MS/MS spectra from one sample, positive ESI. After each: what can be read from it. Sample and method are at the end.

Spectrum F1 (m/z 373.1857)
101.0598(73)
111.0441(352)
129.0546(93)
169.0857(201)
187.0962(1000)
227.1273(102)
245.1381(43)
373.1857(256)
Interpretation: Ion formula C18H29O8+; adduct and structure open. tR 400 s.
Assigned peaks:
  101.0598 C5H9O2+
  111.0441 C6H7O2+
  129.0546 C6H9O3+
  169.0857 C9H13O3+
  187.0962 C9H15O4+
  227.1273 C12H19O4+
  245.1381 C12H21O5+
  373.1857 C18H29O8+ (precursor)

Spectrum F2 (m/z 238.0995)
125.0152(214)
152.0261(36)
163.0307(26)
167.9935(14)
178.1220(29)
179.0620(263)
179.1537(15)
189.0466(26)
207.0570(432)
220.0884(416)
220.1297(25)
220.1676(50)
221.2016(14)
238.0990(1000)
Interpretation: Best structure, with high confidence: Ketamine, CNC1(c2ccccc2Cl)CCCCC1=O (C13H16ClNO, [M+H]+). Likely class: Benzene and substituted derivatives. tR 416 s.
Assigned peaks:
  125.0152 C7H6Cl+ chlorobenzyl
  152.0261 C8H7ClN+ (C5H10O lost)
  163.0307 C10H8Cl+ (C3H9NO lost)
  178.1220 C11H16NO+ (C2HCl lost)
  179.0620 C11H12Cl+ (C2H5NO lost)
  189.0466 C12H10Cl+ (CH7NO lost)
  207.0570 C12H12ClO+ (CH5N lost)
  220.0884 C13H15ClN+ (H2O lost)
  238.0990 C13H17ClNO+ (precursor)
Chance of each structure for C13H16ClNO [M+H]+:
  Ketamine, CNC1(c2ccccc2Cl)CCCCC1=O 92%
  none of these 8%

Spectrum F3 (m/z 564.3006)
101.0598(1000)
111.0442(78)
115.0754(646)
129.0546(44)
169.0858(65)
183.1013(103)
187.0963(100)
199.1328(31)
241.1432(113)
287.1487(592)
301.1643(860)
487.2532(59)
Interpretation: Ion C26H46NO12+, likely [M+NH4]+ of C26H42O12; structure open. tR 456 s.
Assigned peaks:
  101.0598 C5H9O2+
  111.0442 C6H7O2+
  115.0754 C6H11O2+
  129.0546 C6H9O3+
  169.0858 C9H13O3+
  183.1013 C10H15O3+
  187.0963 C9H15O4+
  241.1432 C13H21O4+
  287.1487 C14H23O6+
  301.1643 C15H25O6+
  487.2532 C24H39O10+ (C2H7NO2 lost)

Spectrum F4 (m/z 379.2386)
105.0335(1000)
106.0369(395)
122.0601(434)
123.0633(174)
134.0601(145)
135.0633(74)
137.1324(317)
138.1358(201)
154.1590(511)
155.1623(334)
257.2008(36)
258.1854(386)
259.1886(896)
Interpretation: Ion C24H31N2O2+, likely [M+H]+ of C24H30N2O2; structure open. tR 494 s.
Assigned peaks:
  105.0335 C7H5O+
  122.0601 C7H8NO+
  134.0601 C8H8NO+
  137.1324 C10H17+
  154.1590 C10H20N+
  258.1854 C17H24NO+
Chance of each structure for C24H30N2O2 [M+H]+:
  N-[(5-benzamido-1,3,3-trimethylcyclohexyl)methyl]benzamide, CC1(C)CC(NC(=O)c2ccccc2)CC(C)(CNC(=O)c2ccccc2)C1 37%
  N-[4-(2-benzamidopropan-2-yl)-1-methylcyclohexyl]benzamide, CC1(NC(=O)c2ccccc2)CCC(C(C)(C)NC(=O)c2ccccc2)CC1 4%
  none of these 59%

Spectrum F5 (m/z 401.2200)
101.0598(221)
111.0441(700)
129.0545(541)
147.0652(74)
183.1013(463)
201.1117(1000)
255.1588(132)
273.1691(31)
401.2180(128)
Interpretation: Ion formula C20H33O8+; adduct and structure open. Likely class: Carboxylic acids and derivatives. tR 498 s.
Assigned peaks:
  101.0598 C5H9O2+
  111.0441 C6H7O2+
  129.0545 C6H9O3+
  147.0652 C6H11O4+
  183.1013 C10H15O3+
  201.1117 C10H17O4+
  255.1588 C14H23O4+
  401.2180 C20H33O8+ (precursor)

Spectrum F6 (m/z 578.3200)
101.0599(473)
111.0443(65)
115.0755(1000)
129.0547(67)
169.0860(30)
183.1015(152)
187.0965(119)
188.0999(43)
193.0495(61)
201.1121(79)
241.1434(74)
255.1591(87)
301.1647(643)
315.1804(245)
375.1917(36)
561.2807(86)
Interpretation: Ion C27H48NO12+, likely [M+NH4]+ of C27H44O12; structure open. tR 500 s.
Assigned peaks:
  101.0599 C5H9O2+
  111.0443 C6H7O2+
  115.0755 C6H11O2+
  129.0547 C6H9O3+
  183.1015 C10H15O3+
  187.0965 C9H15O4+
  193.0495 C10H9O4+
  201.1121 C10H17O4+
  241.1434 C13H21O4+
  255.1591 C14H23O4+
  301.1647 C15H25O6+
  315.1804 C16H27O6+

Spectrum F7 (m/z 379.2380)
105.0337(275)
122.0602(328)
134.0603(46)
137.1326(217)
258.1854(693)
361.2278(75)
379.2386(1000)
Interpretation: Ion formula C24H31N2O2+; adduct and structure open. Likely class: Benzene and substituted derivatives. tR 548 s.
Assigned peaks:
  105.0337 C7H5O+
  122.0602 C7H8NO+
  134.0603 C8H8NO+
  137.1326 C10H17+
  258.1854 C17H24NO+
  361.2278 C24H29N2O+ (H2O lost)
  379.2386 C24H31N2O2+ (precursor)

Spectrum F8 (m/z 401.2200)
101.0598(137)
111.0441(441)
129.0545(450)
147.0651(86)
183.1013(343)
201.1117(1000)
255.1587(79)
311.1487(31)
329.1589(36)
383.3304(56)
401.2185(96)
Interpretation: Ion formula C20H33O8+; adduct and structure open. Likely class: Carboxylic acids and derivatives. tR 563 s.
Assigned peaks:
  101.0598 C5H9O2+
  111.0441 C6H7O2+
  129.0545 C6H9O3+
  147.0651 C6H11O4+
  183.1013 C10H15O3+
  201.1117 C10H17O4+
  255.1587 C14H23O4+
  401.2185 C20H33O8+ (precursor)

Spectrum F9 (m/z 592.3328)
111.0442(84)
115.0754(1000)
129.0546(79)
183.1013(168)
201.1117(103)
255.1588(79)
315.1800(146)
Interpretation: Ion C28H50NO12+, likely [M+NH4]+ of C28H46O12; structure open. Likely class: Carboxylic acids and derivatives. tR 572 s.
Assigned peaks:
  111.0442 C6H7O2+
  115.0754 C6H11O2+
  129.0546 C6H9O3+
  183.1013 C10H15O3+
  201.1117 C10H17O4+
  255.1588 C14H23O4+
  315.1800 C16H27O6+
Chance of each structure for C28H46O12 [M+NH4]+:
  CC(=O)OCCCCOC(=O)CCCCC(=O)OCCCCOC(=O)CCCCC(=O)OCCCCOC(C)=O (in silico) 12%
  none of these 88%

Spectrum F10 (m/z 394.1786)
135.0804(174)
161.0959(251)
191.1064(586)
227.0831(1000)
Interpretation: Putatively Bisphenol A (3-chloro-2-hydroxypropyl) glycidyl ether (C21H25ClO4, [M+NH4]+): CC(C)(c1ccc(OCC(O)CCl)cc1)c1ccc(OCC2CO2)cc1. tR 584 s.
Assigned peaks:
  135.0804 C9H11O+
  161.0959 C11H13O+
  191.1064 C12H15O2+
  227.0831 C12H16ClO2+

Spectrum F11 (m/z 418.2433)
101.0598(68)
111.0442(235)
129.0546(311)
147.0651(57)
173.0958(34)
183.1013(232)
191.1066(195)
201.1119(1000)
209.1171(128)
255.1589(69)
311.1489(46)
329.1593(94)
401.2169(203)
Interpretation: Ion formula C20H36NO8+; adduct and structure open. tR 588 s.
Assigned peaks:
  101.0598 C5H9O2+
  111.0442 C6H7O2+
  129.0546 C6H9O3+
  147.0651 C6H11O4+
  183.1013 C10H15O3+
  191.1066 C12H15O2+
  201.1119 C10H17O4+
  209.1171 C12H17O3+
  255.1589 C14H23O4+
  329.1593 C16H25O7+ (C4H11NO lost)
  401.2169 C20H33O8+ (NH3 lost)

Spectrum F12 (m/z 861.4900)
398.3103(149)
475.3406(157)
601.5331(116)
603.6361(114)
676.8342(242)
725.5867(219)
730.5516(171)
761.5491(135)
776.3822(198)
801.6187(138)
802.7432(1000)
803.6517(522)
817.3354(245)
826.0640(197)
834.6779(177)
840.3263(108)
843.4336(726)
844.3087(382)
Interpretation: No confident match or formula. tR 650 s.

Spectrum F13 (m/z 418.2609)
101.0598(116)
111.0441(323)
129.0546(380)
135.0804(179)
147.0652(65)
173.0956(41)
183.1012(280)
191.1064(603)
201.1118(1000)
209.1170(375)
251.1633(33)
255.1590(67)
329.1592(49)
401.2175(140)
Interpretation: Ion C24H36NO5+, likely [M+NH4]+ of C24H32O5; structure open. tR 650 s.
Assigned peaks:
  101.0598 C5H9O2+
  111.0441 C6H7O2+
  129.0546 C6H9O3+
  135.0804 C9H11O+
  147.0652 C6H11O4+
  173.0956 C12H13O+
  183.1012 C10H15O3+
  191.1064 C12H15O2+
  201.1118 C10H17O4+
  209.1170 C12H17O3+
  255.1590 C14H23O4+
Chance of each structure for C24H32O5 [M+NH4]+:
  CC(C)OCC(O)COc1ccc(C(C)(C)c2ccc(OCC3CO3)cc2)cc1 (in silico) 17%
  CCCOCC(O)COc1ccc(C(C)(C)c2ccc(OCC3CO3)cc2)cc1 15%
  none of these 68%

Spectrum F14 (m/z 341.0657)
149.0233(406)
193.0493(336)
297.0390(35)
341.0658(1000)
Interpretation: Ion formula C18H13O7+; adduct and structure open. tR 664 s.
Assigned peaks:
  149.0233 C8H5O3+
  193.0493 C10H9O4+
  297.0390 C16H9O6+ (C2H4O lost)
  341.0658 C18H13O7+ (precursor)

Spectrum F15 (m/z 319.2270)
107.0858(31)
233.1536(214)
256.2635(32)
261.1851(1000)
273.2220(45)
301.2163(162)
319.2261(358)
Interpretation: Ion formula C20H31O3+; adduct and structure open. tR 671 s.
Assigned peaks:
  233.1536 C15H21O2+ (C5H10O lost)
  261.1851 C17H25O2+ (C3H6O lost)
  273.2220 C19H29O+ (CH2O2 lost)
  301.2163 C20H29O2+ (H2O lost)
  319.2261 C20H31O3+ (precursor)

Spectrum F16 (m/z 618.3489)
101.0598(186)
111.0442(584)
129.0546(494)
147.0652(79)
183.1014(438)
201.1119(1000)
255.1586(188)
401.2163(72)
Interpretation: [M+NH4]+ of C30H48O12: (AA-BD)3 cyclic, O=C1CCCCC(=O)OCCCCOC(=O)CCCCC(=O)OCCCCOC(=O)CCCCC(=O)OCCCCO1, or an isomer much like it. tR 693 s.
Assigned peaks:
  101.0598 C5H9O2+
  111.0442 C6H7O2+
  129.0546 C6H9O3+
  147.0652 C6H11O4+
  183.1014 C10H15O3+
  201.1119 C10H17O4+
  255.1586 C14H23O4+
  401.2163 C20H33O8+
Chance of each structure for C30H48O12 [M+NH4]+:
  (AA-BD)3 cyclic, O=C1CCCCC(=O)OCCCCOC(=O)CCCCC(=O)OCCCCOC(=O)CCCCC(=O)OCCCCO1 41%
  none of these 59%

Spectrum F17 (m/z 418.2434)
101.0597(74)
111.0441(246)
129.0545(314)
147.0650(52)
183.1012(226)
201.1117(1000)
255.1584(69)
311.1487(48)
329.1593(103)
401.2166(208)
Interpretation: Ion formula C20H36NO8+; adduct and structure open. tR 743 s.
Assigned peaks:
  101.0597 C5H9O2+
  111.0441 C6H7O2+
  129.0545 C6H9O3+
  147.0650 C6H11O4+
  183.1012 C10H15O3+
  201.1117 C10H17O4+
  255.1584 C14H23O4+
  329.1593 C16H25O7+ (C4H11NO lost)
  401.2166 C20H33O8+ (NH3 lost)

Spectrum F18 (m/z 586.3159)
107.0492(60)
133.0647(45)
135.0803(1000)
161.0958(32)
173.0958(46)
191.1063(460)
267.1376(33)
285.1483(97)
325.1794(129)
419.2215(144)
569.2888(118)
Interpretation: Ion C36H44NO6+, likely [M+NH4]+ of C36H40O6; structure open. Likely class: Benzene and substituted derivatives. tR 793 s.
Assigned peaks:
  107.0492 C7H7O+
  133.0647 C9H9O+
  135.0803 C9H11O+
  173.0958 C12H13O+
  191.1063 C12H15O2+
  285.1483 C18H21O3+
  325.1794 C21H25O3+
  419.2215 C27H31O4+
  569.2888 C36H41O6+ (NH3 lost)
Chance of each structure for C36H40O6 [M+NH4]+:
  CC(C)(c1ccc(O)cc1)c1ccc(OCC(O)COc2ccc(C(C)(C)c3ccc(OCC4CO4)cc3)cc2)cc1 22%
  CC1(C)c2ccc(cc2)OCC(O)COc2ccc(cc2)C(C)(C)c2ccc(cc2)OCC(O)COc2ccc1cc2 22%
  none of these 56%

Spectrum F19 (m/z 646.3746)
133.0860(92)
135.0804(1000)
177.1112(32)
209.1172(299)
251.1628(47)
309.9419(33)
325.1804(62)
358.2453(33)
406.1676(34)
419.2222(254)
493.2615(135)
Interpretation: Ion C39H52NO7+, likely [M+NH4]+ of C39H48O7; structure open. tR 889 s.
Assigned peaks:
  135.0804 C9H11O+
  209.1172 C12H17O3+
  251.1628 C15H23O3+
  325.1804 C21H25O3+
  419.2222 C27H31O4+
  493.2615 C30H37O6+
Chance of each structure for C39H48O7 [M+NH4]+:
  CC(C)OCC(O)COc1ccc(C(C)(C)c2ccc(OCC(O)COc3ccc(C(C)(C)c4ccc(O)cc4)cc3)cc2)cc1 (in silico) 14%
  CC(C)Oc1ccc(C(C)(C)c2ccc(OCC(O)COc3ccc(C(C)(C)c4ccc(OCC(O)CO)cc4)cc3)cc2)cc1 (in silico) 4%
  none of these 82%

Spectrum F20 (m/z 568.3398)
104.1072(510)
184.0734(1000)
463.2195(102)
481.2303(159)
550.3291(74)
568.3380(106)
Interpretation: [M+H]+ of LPC 22:6, C30H50NO7P (rule-based lipid annotation). Double-bond position and branching are not determined. tR 968 s.
Assigned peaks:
  104.1072 C5H14NO+
  184.0734 C5H15NO4P+
  550.3291 C30H49NO6P+ (H2O lost)
  568.3380 C30H51NO7P+ (precursor)

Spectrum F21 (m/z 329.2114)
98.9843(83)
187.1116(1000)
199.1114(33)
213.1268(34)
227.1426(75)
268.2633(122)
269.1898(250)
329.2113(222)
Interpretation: Ion C21H29O3+, likely [M+H]+ of C21H28O3; structure open. tR 977 s.
Assigned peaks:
  187.1116 C13H15O+
  227.1426 C16H19O+
  269.1898 C19H25O+ (C2H4O2 lost)
  329.2113 C21H29O3+ (precursor)
Chance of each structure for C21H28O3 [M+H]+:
  methyl 7-oxodehydroabietate, COC(=O)C1(C)CCCC2(C)c3ccc(C(C)C)cc3C(=O)CC12 49%
  COC(=O)C1(C)CCCC2(C)c3cc(O)c(C(C)C)cc3C=CC12 14%
  C=C(C)c1cc(O)cc2c1CCC1C(C)(C(=O)OC)CCCC21C 6%
  none of these 31%

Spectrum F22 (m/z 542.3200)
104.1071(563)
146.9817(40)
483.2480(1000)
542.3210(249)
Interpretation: Ion C26H50NNaO7P+, likely [M+Na]+ of C26H50NO7P; structure open. Likely class: Glycerophospholipids. tR 999 s.
Assigned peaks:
  104.1071 C5H14NO+
  483.2480 C23H41NaO7P+ (C3H9N lost)
  542.3210 C26H50NNaO7P+ (precursor)

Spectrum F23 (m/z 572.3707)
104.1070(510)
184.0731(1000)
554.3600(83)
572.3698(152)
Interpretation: Level 3: LPC 22:4 | C30H54NO7P | [M+H]+. tR 1200 s.
Assigned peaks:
  104.1070 C5H14NO+
  184.0731 C5H15NO4P+
  554.3600 C30H53NO6P+ (H2O lost)
  572.3698 C30H55NO7P+ (precursor)

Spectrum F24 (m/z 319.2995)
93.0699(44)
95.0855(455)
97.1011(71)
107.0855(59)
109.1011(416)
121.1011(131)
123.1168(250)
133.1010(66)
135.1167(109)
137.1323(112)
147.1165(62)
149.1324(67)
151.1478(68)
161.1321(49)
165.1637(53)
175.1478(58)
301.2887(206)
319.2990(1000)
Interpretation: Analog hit: FA 18:2 | [M+H-H2O]+ | delta +56.0626 | +C4H8. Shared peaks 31, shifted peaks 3. That gives C22H39O+. Likely change: C4H8 more (longer chain). Treat the relationship as a lead only. tR 1235 s.
Assigned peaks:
  93.0699 C7H9+
  95.0855 C7H11+
  97.1011 C7H13+
  107.0855 C8H11+
  109.1011 C8H13+
  121.1011 C9H13+
  123.1168 C9H15+
  133.1010 C10H13+
  135.1167 C10H15+
  137.1323 C10H17+
  147.1165 C11H15+
  149.1324 C11H17+
  151.1478 C11H19+
  161.1321 C12H17+
  165.1637 C12H21+
  175.1478 C13H19+
  301.2887 C22H37+ (H2O lost)
  319.2990 C22H39O+ (precursor)

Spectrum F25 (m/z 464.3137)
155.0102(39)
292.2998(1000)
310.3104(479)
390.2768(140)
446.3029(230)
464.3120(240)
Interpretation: Lipid LPE O-18:2 (C23H46NO6P, [M+H]+); chains and positions are not fixed. tR 1339 s.
Assigned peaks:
  292.2998 C20H38N+
  310.3104 C20H40NO+
  390.2768 C20H41NO4P+ (C3H6O2 lost)
  446.3029 C23H45NO5P+ (H2O lost)
  464.3120 C23H47NO6P+ (precursor)

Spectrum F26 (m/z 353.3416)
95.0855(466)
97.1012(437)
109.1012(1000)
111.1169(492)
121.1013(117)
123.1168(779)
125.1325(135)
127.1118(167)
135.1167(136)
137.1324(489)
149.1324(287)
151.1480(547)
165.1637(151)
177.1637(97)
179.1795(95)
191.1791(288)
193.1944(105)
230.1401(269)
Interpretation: Ion C23H45O2+, likely [M+H]+ of C23H44O2; structure open. tR 1432 s.
Assigned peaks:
  95.0855 C7H11+
  97.1012 C7H13+
  109.1012 C8H13+
  111.1169 C8H15+
  121.1013 C9H13+
  123.1168 C9H15+
  125.1325 C9H17+
  127.1118 C8H15O+
  135.1167 C10H15+
  137.1324 C10H17+
  149.1324 C11H17+
  151.1480 C11H19+
  165.1637 C12H21+
  177.1637 C13H21+
  179.1795 C13H23+
  191.1791 C14H23+
  193.1944 C14H25+

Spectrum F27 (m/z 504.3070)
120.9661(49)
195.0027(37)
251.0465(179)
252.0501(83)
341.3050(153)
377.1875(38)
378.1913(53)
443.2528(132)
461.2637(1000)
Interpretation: LPE 18:0, C23H48NO7P, [M+Na]+ (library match). tR 1454 s.
Assigned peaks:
  195.0027 C3H9NaO6P+
  341.3050 C21H41O3+
  443.2528 C21H41NaO6P+ (C2H7NO lost)
  461.2637 C21H43NaO7P+ (C2H5N lost)

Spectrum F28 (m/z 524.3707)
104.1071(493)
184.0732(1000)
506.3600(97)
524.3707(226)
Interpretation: lysophosphatidylcholine; LPC 18:0; C26H54NO7P; [M+H]+. tR 1490 s.
Assigned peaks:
  104.1071 C5H14NO+
  184.0732 C5H15NO4P+
  506.3600 C26H53NO6P+ (H2O lost)
  524.3707 C26H55NO7P+ (precursor)

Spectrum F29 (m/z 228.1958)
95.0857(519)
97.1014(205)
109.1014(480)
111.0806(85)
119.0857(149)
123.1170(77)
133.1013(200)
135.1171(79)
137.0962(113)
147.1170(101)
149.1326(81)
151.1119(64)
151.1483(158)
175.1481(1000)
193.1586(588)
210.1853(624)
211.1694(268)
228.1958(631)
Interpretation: Ion formula C13H26NO2+; adduct and structure open. Likely class: Fatty Acyls. tR 1565 s.
Assigned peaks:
  95.0857 C7H11+
  97.1014 C7H13+
  109.1014 C8H13+
  111.0806 C7H11O+
  119.0857 C9H11+
  123.1170 C9H15+
  133.1013 C10H13+ (C3H13NO2 lost)
  135.1171 C10H15+ (C3H11NO2 lost)
  147.1170 C11H15+ (C2H11NO2 lost)
  149.1326 C11H17+ (C2H9NO2 lost)
  151.1119 C10H15O+ (C3H11NO lost)
  151.1483 C11H19+ (C2H7NO2 lost)
  175.1481 C13H19+ (2 H2O + NH3 lost)
  193.1586 C13H21O+ (H2O + NH3 lost)
  210.1853 C13H24NO+ (H2O lost)
  211.1694 C13H23O2+ (NH3 lost)
  228.1958 C13H26NO2+ (precursor)

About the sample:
Sample origin: Mus musculus; MERS coronavirus
Acquired on: LTQ Orbitrap Velos
Treatment: icMERS-CoV MA1 infection, 5x10^4 pfu
Method: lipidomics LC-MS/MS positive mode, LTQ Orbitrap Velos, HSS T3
Strain: C57BL/6J-hDPP4
Material: lung
Time: day 7
Dose: 5x10^4 pfu
Dataset: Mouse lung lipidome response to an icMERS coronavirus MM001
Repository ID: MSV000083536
